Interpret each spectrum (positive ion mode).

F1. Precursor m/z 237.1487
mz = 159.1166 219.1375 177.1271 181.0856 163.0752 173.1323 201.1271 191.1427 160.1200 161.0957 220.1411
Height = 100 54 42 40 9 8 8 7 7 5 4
annotation = [C12H15+] [C14H19O2+] [C12H17O+] [C10H13O3+] [C10H11O2+] [C13H17+] [C14H17O+] [C13H19O+] - [C11H13O+] -
Result: Ion formula C14H21O3+; adduct and structure open. RT 11.8 min.

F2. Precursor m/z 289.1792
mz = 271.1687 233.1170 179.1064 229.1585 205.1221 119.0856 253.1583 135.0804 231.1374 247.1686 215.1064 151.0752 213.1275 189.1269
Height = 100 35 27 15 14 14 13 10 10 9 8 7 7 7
annotation = [C18H23O2+] [C14H17O3+] [C11H15O2+] [C16H21O+] [C13H17O2+] [C9H11+] [C18H21O+] [C9H11O+] [C15H19O2+] [C16H23O2+] [C14H15O2+] [C9H11O2+] [C15H17O+] [C13H17O+]
Result: Best ion formula, uncertain: C18H25O3+. RT 12.2 min.

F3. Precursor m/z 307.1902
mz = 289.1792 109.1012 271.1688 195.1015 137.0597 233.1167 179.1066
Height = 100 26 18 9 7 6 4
annotation = [C18H25O3+] [C8H13+] [C18H23O2+] [C11H15O3+] [C8H9O2+] [C14H17O3+] [C11H15O2+]
Result: Ion C18H27O4+, likely [M+H]+ of C18H26O4; structure open. RT 12.2 min.
Possible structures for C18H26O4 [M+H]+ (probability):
0.41 CC(=O)C=CC=C(C)C(=O)CC12OC1(C)CC(O)CC2(C)C
0.04 CC1(C)CC(=O)C(CCC2=C(O)CC(C)(C)CC2=O)=C(O)C1
0.55 not listed

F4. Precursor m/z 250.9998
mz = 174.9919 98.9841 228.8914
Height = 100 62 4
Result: No confident match or formula. RT 12.8 min.

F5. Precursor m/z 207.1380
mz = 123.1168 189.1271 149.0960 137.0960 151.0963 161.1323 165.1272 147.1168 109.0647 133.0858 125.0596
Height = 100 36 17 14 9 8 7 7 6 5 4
annotation = [C9H15+] [C13H17O+] [C10H13O+] [C9H13O+] - [C12H17+] [C11H17O+] [C11H15+] [C7H9O+] - [C7H9O2+]
Result: Ion formula C13H19O2+; adduct and structure open. RT 13.4 min.

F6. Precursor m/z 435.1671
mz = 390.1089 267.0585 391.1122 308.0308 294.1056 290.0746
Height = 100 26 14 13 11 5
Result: Not annotated. RT 13.4 min.

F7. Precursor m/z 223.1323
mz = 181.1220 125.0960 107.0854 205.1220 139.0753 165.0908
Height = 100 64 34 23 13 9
annotation = [C11H17O2+] [C8H13O+] [C8H11+] [C13H17O2+] [C8H11O2+] [C10H13O2+]
Result: Ion formula C13H19O3+; adduct and structure open. RT 14.9 min.

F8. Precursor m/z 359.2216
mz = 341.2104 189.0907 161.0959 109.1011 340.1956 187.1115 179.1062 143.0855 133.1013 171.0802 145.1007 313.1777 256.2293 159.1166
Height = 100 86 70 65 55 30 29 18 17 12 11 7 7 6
annotation = [C22H29O3+] [C12H13O2+] [C11H13O+] [C8H13+] - [C13H15O+] [C11H15O2+] [C11H11+] [C10H13+] [C12H11O+] [C11H13+] - - [C12H15+]
Result: Ion formula C22H31O4+; adduct and structure open. RT 16.4 min.

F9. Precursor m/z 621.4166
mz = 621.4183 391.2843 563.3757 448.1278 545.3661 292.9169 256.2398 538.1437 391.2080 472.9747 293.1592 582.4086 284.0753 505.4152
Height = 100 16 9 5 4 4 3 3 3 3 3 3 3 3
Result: Unassigned. RT 16.7 min.

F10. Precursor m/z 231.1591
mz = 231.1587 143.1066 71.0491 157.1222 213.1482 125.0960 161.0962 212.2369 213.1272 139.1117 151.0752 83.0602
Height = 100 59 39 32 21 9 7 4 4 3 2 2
annotation = [precursor] [C8H15O2+] [C4H7O+] [C9H17O2+] [C12H21O3+] [C8H13O+] [C11H13O+] - - [C9H15O+] [C9H11O2+] -
Result: Ion C12H23O4+, likely [M+H]+ of C12H22O4; structure open. RT 17.2 min.

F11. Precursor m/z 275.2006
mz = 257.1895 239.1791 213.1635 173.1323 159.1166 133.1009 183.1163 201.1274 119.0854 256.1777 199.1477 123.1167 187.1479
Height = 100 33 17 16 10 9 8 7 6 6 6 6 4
annotation = [C18H25O+] [C18H23+] [C16H21+] [C13H17+] [C12H15+] [C10H13+] - [C14H17O+] [C9H11+] - [C15H19+] [C9H15+] [C14H19+]
Result: Ion formula C18H27O2+; adduct and structure open. RT 17.6 min.

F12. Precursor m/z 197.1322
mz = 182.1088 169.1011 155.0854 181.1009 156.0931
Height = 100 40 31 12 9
annotation = [C14H14+•] [C13H13+] [C12H11+] [C14H13+] -
Result: Ion formula C15H17+; adduct and structure open. RT 18.3 min.

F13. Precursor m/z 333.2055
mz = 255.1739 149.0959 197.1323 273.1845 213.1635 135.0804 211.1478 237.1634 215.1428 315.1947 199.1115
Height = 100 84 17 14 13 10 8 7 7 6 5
annotation = [C18H23O+] [C10H13O+] [C15H17+] [C18H25O2+] [C16H21+] [C9H11O+] [C16H19+] [C18H21+] [C15H19O+] [C20H27O3+] [C14H15O+]
Result: Ion formula C20H29O4+; adduct and structure open. RT 18.3 min.

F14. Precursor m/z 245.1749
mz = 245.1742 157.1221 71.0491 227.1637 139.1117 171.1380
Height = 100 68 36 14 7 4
annotation = [precursor] [C9H17O2+] [C4H7O+] [C13H23O3+] [C9H15O+] [C10H19O2+]
Result: Ion C13H25O4+, likely [M+H]+ of C13H24O4; structure open. RT 18.9 min.

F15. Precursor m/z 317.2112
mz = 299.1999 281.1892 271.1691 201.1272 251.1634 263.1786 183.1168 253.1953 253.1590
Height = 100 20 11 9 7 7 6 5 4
annotation = [C20H27O2+] [C20H25O+] [C18H23O2+] [C14H17O+] [C15H23O3+] [C20H23+] [C14H15+] [C19H25+] [C18H21O+]
Result: Ion formula C20H29O3+; adduct and structure open. RT 19.1 min.

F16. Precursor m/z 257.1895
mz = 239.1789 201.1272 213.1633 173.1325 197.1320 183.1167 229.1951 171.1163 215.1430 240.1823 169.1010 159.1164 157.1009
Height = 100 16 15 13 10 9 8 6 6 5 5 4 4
annotation = [C18H23+] [C14H17O+] [C16H21+] [C13H17+] [C15H17+] [C14H15+] [C17H25+] [C13H15+] [C15H19O+] - [C13H13+] [C12H15+] [C12H13+]
Result: Best ion formula, uncertain: C18H25O+. RT 20.1 min.

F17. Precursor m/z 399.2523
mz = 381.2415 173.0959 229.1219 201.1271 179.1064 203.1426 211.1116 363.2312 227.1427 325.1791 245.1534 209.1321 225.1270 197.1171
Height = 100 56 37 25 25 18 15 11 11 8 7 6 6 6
annotation = [C25H33O3+] [C12H13O+] [C15H17O2+] [C14H17O+] [C11H15O2+] [C14H19O+] [C15H15O+] [C25H31O2+] [C16H19O+] [C21H25O3+] [C16H21O2+] [C16H17+] [C16H17O+] [C11H17O3+]
Result: Ion formula C25H35O4+; adduct and structure open. Class: Prenol lipids. RT 20.2 min.

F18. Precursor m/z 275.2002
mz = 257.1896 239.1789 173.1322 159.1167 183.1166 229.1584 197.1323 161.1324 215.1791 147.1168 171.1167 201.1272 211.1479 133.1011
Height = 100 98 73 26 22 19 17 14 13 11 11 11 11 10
annotation = [C18H25O+] [C18H23+] [C13H17+] [C12H15+] - [C16H21O+] [C15H17+] [C12H17+] [C16H23+] [C11H15+] [C13H15+] [C14H17O+] [C16H19+] [C10H13+]
Result: Ion formula C18H27O2+; adduct and structure open. RT 20.3 min.

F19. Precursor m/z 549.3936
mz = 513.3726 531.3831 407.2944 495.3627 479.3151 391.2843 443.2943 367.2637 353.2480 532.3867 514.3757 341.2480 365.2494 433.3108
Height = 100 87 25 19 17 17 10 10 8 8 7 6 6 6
annotation = [C36H49O2+] [C36H51O3+] [C28H39O2+] [C36H47O+] [C31H43O4+] [C24H39O4+] - [C25H35O2+] [C24H33O2+] - - [C23H33O2+] - [C30H41O2+]
Result: Best ion formula, uncertain: C36H53O4+. RT 20.5 min.

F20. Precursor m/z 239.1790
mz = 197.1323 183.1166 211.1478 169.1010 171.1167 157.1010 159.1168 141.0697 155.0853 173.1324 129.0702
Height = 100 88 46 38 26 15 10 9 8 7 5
annotation = [C15H17+] [C14H15+] [C16H19+] [C13H13+] [C13H15+] [C12H13+] [C12H15+] [C11H9+] [C12H11+] [C13H17+] [C10H9+]
Result: Ion formula C18H23+; adduct and structure open. RT 20.5 min.

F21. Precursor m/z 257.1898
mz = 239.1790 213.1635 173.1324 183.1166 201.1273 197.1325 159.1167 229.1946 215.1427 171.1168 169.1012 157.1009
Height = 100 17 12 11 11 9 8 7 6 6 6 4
annotation = [C18H23+] [C16H21+] [C13H17+] [C14H15+] [C14H17O+] [C15H17+] [C12H15+] [C17H25+] [C15H19O+] [C13H15+] [C13H13+] [C12H13+]
Result: Best ion formula, uncertain: C18H25O+. RT 20.6 min.

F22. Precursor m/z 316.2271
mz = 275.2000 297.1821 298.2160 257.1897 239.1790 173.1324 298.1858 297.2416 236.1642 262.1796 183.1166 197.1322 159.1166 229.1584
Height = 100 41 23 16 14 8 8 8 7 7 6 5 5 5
annotation = [C18H27O2+] - [C20H28NO+] [C18H25O+] [C18H23+] [C13H17+] - - [C14H22NO2+] [C16H24NO2+] [C14H15+] [C15H17+] [C12H15+] [C16H21O+]
Result: Ion formula C20H30NO2+; adduct and structure open. RT 20.7 min.

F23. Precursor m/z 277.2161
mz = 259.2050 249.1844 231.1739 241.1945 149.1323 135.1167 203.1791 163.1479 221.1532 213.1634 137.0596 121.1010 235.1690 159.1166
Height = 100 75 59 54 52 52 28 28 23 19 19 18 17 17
annotation = [C18H27O+] [C16H25O2+] [C16H23O+] [C18H25+] [C11H17+] [C10H15+] [C15H23+] [C12H19+] [C14H21O2+] [C16H21+] [C8H9O2+] [C9H13+] [C15H23O2+] [C12H15+]
Result: Ion C18H29O2+, likely [M+H]+ of C18H28O2; structure open. Class: Fatty Acyls. RT 21.0 min.

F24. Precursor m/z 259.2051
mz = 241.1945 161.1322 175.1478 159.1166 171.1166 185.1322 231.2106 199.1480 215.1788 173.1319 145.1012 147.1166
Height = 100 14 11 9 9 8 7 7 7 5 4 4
annotation = [C18H25+] [C12H17+] [C13H19+] [C12H15+] [C13H15+] [C14H17+] [C17H27+] [C15H19+] [C16H23+] [C13H17+] [C11H13+] [C11H15+]
Result: Ion formula C18H27O+; adduct and structure open. RT 21.5 min.

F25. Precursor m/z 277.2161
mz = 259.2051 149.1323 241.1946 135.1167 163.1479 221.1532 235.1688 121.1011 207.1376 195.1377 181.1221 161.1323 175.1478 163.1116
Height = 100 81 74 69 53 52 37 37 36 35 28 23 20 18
annotation = [C18H27O+] [C11H17+] [C18H25+] [C10H15+] [C12H19+] [C14H21O2+] [C15H23O2+] [C9H13+] [C13H19O2+] [C12H19O2+] [C11H17O2+] [C12H17+] [C13H19+] [C11H15O+]
Result: Ion formula C18H29O2+; adduct and structure open. RT 21.6 min.

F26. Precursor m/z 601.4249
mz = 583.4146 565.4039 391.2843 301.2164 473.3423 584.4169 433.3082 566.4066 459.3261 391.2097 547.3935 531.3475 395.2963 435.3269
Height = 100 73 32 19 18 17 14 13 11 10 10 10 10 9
annotation = [C40H55O3+] [C40H53O2+] [C24H39O4+] [C20H29O2+] [C33H45O2+] - - - [C32H43O2+] - [C40H51O+] [C35H47O4+] - [C30H43O2+]
Result: Best ion formula, uncertain: C40H57O4+. RT 22.1 min.

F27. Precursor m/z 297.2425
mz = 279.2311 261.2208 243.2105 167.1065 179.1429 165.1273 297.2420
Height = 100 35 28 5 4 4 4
annotation = [C18H31O2+] [C18H29O+] [C18H27+] [C10H15O2+] [C12H19O+] [C11H17O+] [precursor]
Result: Ion formula C18H33O3+; adduct and structure open. RT 22.7 min.

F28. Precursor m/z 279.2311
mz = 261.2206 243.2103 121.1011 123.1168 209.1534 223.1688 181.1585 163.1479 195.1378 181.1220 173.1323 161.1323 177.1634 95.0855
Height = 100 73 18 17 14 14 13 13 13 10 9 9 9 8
annotation = [C18H29O+] [C18H27+] [C9H13+] [C9H15+] [C13H21O2+] [C14H23O2+] [C12H21O+] [C12H19+] [C12H19O2+] [C11H17O2+] - [C12H17+] [C13H21+] [C7H11+]
Result: Best ion formula, uncertain: C18H31O2+. RT 22.7 min.

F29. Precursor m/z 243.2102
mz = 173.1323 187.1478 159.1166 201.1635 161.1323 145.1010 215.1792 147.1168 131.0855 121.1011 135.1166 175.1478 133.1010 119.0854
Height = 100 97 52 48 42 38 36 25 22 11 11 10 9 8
annotation = [C13H17+] [C14H19+] [C12H15+] [C15H21+] [C12H17+] [C11H13+] [C16H23+] [C11H15+] [C10H11+] [C9H13+] [C10H15+] [C13H19+] [C10H13+] [C9H11+]
Result: Ion formula C18H27+; adduct and structure open. RT 22.9 min.
Possible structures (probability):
0.06 CC(=CCO)C1=CC2=C(CCCC1)CCCC2(C)C as [M+H-H2O]+
0.04 CC1=CCC2(O)C(C)(C)C3CC1C2(C)CC3=C(C)C as [M+H-H2O]+
0.03 C=C1C=C2CCC3CCCC2(C3C)C2C1C2(C)C as [M+H]+
0.87 not listed

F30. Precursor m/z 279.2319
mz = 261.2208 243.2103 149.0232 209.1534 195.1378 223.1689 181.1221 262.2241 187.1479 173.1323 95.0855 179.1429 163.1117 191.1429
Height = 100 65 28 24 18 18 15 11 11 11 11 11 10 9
annotation = [C18H29O+] [C18H27+] - [C13H21O2+] [C12H19O2+] [C14H23O2+] [C11H17O2+] - - - [C7H11+] [C12H19O+] [C11H15O+] [C13H19O+]
Result: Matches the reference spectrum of FA 18:3: C18H30O2, ion [M+H]+. Compound class: fatty acid. RT 23.1 min.

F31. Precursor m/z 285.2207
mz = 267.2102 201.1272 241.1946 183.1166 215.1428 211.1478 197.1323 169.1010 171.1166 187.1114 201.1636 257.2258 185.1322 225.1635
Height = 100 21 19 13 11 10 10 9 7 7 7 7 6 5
annotation = [C20H27+] [C14H17O+] [C18H25+] [C14H15+] [C15H19O+] [C16H19+] [C15H17+] [C13H13+] [C13H15+] [C13H15O+] [C15H21+] [C19H29+] [C14H17+] [C17H21+]
Result: Best ion formula, uncertain: C20H29O+. RT 23.4 min.

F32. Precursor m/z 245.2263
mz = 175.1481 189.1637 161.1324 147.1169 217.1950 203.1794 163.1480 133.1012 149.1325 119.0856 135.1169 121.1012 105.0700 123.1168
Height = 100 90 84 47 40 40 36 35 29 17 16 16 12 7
annotation = [C13H19+] [C14H21+] [C12H17+] [C11H15+] [C16H25+] [C15H23+] [C12H19+] [C10H13+] [C11H17+] [C9H11+] [C10H15+] [C9H13+] [C8H9+] [C9H15+]
Result: Ion formula C18H29+; adduct and structure open. RT 23.9 min.

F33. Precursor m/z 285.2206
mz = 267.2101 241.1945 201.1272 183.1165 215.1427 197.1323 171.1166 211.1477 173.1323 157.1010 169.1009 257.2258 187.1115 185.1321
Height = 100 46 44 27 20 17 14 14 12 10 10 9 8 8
annotation = [C20H27+] [C18H25+] [C14H17O+] [C14H15+] [C15H19O+] [C15H17+] [C13H15+] [C16H19+] [C13H17+] [C12H13+] [C13H13+] [C19H29+] [C13H15O+] [C14H17+]
Result: Best ion formula, uncertain: C20H29O+. RT 24.2 min.

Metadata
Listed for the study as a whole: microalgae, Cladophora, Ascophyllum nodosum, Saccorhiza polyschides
MS platform: LTQ Orbitrap
This injection: extract: ethyl acetate
Title: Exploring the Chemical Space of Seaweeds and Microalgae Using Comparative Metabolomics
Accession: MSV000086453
